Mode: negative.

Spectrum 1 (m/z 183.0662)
strong (>30%): 110.037 [C6H6O2-•] 121.065 [C8H9O- loss of CH2O3] 139.076 [C8H11O2- loss of CO2]
medium (5-30%): 93.883 119.892 149.049
C9H11O4-; most likely C9H12O4 as [M-H]-. No structure assigned. (p = 0.96). It comes off at 5.9 min. Collision energy 35.

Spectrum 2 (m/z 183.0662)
strong (>30%): 121.066 [C8H9O- loss of CH2O3] 139.076 [C8H11O2- loss of CO2]
medium (5-30%): 60.091 97.066 [C6H9O- loss of C3H2O3] 124.052 [C7H8O2-•] 155.180
C9H11O4-; most likely C9H12O4 as [M-H]-. No structure assigned. (p = 0.94). It comes off at 6.1 min. Collision energy 35.

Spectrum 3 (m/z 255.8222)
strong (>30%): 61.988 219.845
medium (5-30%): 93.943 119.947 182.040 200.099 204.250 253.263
No confident match or formula. It comes off at 6.2 min. Collision energy 35.

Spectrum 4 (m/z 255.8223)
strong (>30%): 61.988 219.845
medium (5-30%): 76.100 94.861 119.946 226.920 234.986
No confident match or formula. It comes off at 6.3 min. Collision energy 35.

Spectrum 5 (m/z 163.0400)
strong (>30%): 61.988 91.055 [C7H7- loss of C2O3] 118.992
The ion is C9H7O3-. (p = 0.94). It comes off at 6.6 min. Collision energy 35.

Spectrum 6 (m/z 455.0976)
strong (>30%): 78.959 [O3P- metaphosphate] 96.969 [H2O4P- dihydrogen phosphate] 455.097 [C17H20N4O9P- precursor]
medium (5-30%): 62.068 199.001 [C4H8O7P- (*C(O)C(O)C(O)COP(=O)(O)O)] 212.083 [C12H10N3O-] 213.017 [C5H10O7P- (*CC(O)C(O)C(O)COP(=O)(O)O)] 241.073 [C12H9N4O2- (*n1c2nc(=O)[nH]c(=O)c-2nc2cc(C)c(C)cc21)] 305.751 441.333
weak (<5%): 82.926 162.021 258.021 337.132
flavin mononucleotide, C17H21N4O9P, [M-H]-, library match (level 2). SMILES Cc1cc2nc3c(=O)[nH]c(=O)nc-3n(CC(O)C(O)C(O)COP(=O)(O)O)c2cc1C. Belongs to Nucleosides, nucleotides, and analogues / Flavin nucleotides. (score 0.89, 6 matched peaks). It comes off at 6.7 min. Collision energy 35.

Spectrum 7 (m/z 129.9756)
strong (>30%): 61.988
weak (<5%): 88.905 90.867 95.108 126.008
No annotation. It comes off at 7.0 min. Collision energy 35.

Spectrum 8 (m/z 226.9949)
strong (>30%): 92.995 [C3F3-] 130.983 142.992 [C4F5- loss of CH2F2O2] 162.998 [C4HF6- loss of CHFO2]
medium (5-30%): 102.988 127.160 143.958 158.978
The ion is C5H2F7O2-. (p = 0.99). It comes off at 7.1 min. Collision energy 35.

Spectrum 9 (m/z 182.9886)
strong (>30%): 68.995 [CF3-] 112.985 [C2F3O2- loss of CHF3]
medium (5-30%): 65.055 94.034 125.168
The ion is C3HF6O2-. (p = 0.92). It comes off at 7.6 min. Collision energy 35.

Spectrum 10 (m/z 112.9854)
strong (>30%): 68.995 [CF3- loss of CO2]
weak (<5%): 84.990 112.985 [C2F3O2- precursor]
The ion is C2F3O2-. Likely class: Carboxylic acids and derivatives. Possibly formed in the source. (p = 0.97). It comes off at 7.9 min. Collision energy 35.

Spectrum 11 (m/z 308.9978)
strong (>30%): 204.989
medium (5-30%): 51.923 61.988 104.953 112.985 162.852 216.805 220.984 224.996 [C6H3F5NaO2- loss of CH2F2O2]
weak (<5%): 57.998
The ion is C7H5F7NaO4-. This ion alone may not settle the call. (p = 0.96). It comes off at 8.0 min. Collision energy 35.

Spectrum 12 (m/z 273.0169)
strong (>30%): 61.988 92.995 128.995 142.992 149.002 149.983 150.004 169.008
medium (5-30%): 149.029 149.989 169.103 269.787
No confident match or formula. It comes off at 8.0 min. Collision energy 35.

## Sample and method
Species: Vibrio cholerae
Mass spectrometer: Thermo Fusion Orbitrap
Method: rp neg
Strain: N16961 background
Material: bacterial cells
Sample: sample source: Bacterial origin; factor: mutanat
Title: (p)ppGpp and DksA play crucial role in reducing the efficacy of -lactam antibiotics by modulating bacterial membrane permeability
